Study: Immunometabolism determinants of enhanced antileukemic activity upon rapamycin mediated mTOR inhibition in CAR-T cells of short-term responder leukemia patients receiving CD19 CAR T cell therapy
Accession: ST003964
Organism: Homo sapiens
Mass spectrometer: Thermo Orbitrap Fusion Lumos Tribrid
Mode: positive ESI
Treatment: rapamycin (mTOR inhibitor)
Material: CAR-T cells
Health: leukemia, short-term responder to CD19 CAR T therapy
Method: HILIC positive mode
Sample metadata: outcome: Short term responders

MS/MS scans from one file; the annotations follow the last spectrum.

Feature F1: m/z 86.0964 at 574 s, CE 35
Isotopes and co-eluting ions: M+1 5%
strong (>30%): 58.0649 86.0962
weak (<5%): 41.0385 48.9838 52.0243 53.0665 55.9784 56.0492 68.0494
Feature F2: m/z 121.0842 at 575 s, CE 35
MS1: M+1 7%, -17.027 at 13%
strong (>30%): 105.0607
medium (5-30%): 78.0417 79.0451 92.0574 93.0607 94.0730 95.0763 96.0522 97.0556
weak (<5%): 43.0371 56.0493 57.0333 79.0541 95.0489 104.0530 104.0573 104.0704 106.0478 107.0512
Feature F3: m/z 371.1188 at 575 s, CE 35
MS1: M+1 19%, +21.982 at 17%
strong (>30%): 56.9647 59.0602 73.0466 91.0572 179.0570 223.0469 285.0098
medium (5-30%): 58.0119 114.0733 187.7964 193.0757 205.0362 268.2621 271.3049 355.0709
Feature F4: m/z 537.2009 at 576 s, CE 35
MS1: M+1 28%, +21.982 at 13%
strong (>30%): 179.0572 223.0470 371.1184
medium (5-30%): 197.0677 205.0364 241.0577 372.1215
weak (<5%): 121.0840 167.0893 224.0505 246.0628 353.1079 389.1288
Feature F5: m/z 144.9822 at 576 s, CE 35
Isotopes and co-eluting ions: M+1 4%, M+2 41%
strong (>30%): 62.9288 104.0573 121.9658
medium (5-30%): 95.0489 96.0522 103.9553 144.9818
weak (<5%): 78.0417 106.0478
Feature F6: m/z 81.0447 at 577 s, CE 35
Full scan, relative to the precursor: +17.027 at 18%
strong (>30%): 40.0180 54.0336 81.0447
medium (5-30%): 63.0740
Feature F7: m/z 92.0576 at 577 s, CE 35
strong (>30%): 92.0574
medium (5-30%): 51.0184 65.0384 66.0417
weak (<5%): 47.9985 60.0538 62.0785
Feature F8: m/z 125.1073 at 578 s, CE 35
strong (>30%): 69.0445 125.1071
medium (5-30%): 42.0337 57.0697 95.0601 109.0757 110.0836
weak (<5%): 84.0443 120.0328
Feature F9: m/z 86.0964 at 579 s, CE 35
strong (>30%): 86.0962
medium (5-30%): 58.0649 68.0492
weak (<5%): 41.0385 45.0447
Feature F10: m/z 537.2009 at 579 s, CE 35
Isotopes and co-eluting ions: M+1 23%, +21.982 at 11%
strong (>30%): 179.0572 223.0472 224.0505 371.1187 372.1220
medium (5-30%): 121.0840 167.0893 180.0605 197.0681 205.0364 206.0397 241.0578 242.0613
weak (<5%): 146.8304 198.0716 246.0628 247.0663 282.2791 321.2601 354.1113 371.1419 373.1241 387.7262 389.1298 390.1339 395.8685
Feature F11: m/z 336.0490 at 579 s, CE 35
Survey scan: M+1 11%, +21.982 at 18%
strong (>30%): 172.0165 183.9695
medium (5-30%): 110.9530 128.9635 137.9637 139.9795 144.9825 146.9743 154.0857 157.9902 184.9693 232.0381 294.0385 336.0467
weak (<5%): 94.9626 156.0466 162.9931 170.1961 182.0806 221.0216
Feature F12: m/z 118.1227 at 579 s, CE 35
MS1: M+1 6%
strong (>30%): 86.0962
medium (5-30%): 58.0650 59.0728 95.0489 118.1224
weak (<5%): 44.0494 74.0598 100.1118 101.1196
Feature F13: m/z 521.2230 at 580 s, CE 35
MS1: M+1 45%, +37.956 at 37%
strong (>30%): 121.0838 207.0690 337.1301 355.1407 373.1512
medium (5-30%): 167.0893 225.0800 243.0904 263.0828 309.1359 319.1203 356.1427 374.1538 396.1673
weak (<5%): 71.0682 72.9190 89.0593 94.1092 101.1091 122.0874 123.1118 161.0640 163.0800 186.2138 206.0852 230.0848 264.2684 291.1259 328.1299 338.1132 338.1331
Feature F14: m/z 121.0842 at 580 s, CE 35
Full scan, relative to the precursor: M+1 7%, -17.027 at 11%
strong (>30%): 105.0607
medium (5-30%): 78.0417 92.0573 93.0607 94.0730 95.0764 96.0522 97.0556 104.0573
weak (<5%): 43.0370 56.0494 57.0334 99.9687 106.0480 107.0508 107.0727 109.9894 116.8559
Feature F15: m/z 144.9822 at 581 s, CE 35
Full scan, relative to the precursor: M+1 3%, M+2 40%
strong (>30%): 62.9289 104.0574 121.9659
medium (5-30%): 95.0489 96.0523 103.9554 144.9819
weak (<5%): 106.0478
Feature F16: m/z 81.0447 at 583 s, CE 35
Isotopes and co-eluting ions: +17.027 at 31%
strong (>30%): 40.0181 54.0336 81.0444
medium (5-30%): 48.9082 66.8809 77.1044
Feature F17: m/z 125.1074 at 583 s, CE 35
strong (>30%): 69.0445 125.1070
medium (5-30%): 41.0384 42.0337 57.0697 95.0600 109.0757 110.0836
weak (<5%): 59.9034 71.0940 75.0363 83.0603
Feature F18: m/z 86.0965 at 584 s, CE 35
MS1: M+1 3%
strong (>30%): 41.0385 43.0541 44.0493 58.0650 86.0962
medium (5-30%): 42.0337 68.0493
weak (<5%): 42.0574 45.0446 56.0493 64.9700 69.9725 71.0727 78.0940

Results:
F1 (86.0964): Composition C5H12N+; not identified further.
Annotated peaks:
58.0649: C3H8N+ (C2H4 lost)
86.0962: C5H12N+ precursor
F2 (121.0842): No annotation.
F3 (371.1188): Unknown.
F4 (537.2009): Not annotated.
F5 (144.9822): No confident match or formula.
F6 (81.0447): Composition C4H5N2+; not identified further.
Annotated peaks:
40.0180: C2H2N+ (C2H3N lost)
54.0336: C3H4N+ (HCN lost)
81.0447: C4H5N2+ precursor
F7 (92.0576): Unknown.
F8 (125.1073): Composition C7H13N2+; not identified further.
Annotated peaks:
42.0337: C2H4N+ (C5H9N lost)
57.0697: C4H9+ (C3H4N2 lost)
69.0445: C3H5N2+ (C4H8 lost)
95.0601: C5H7N2+ (C2H6 lost)
109.0757: C6H9N2+ (CH4 lost)
125.1071: C7H13N2+ precursor
F9 (86.0964): Composition C5H12N+; not identified further.
Annotated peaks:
41.0385: C3H5+ (C2H7N lost)
58.0649: C3H8N+ (C2H4 lost)
86.0962: C5H12N+ precursor
F10 (537.2009): No confident match or formula.
F11 (336.0490): Not annotated.
F12 (118.1227): Composition C6H16NO+; not identified further.
Annotated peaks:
58.0650: C3H8N+ (C3H8O lost)
86.0962: C5H12N+ (CH4O lost)
118.1224: C6H16NO+ precursor
F13 (521.2230): No annotation.
F14 (121.0842): No annotation.
F15 (144.9822): No confident match or formula.
F16 (81.0447): Composition C4H5N2+; not identified further.
Annotated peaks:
40.0181: C2H2N+ (C2H3N lost)
54.0336: C3H4N+ (HCN lost)
81.0444: C4H5N2+ precursor
F17 (125.1074): Composition C7H13N2+; not identified further.
Annotated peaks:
41.0384: C3H5+ (C4H8N2 lost)
42.0337: C2H4N+ (C5H9N lost)
57.0697: C4H9+ (C3H4N2 lost)
69.0445: C3H5N2+ (C4H8 lost)
83.0603: C4H7N2+ (C3H6 lost)
95.0600: C5H7N2+ (C2H6 lost)
109.0757: C6H9N2+ (CH4 lost)
125.1070: C7H13N2+ precursor
F18 (86.0965): Composition C5H12N+; not identified further. May be an in-source fragment.
Annotated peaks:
41.0385: C3H5+ (C2H7N lost)
42.0337: C2H4N+ (C3H8 lost)
43.0541: C3H7+ (C2H5N lost)
44.0493: C2H6N+ (C3H6 lost)
58.0650: C3H8N+ (C2H4 lost)
86.0962: C5H12N+ precursor
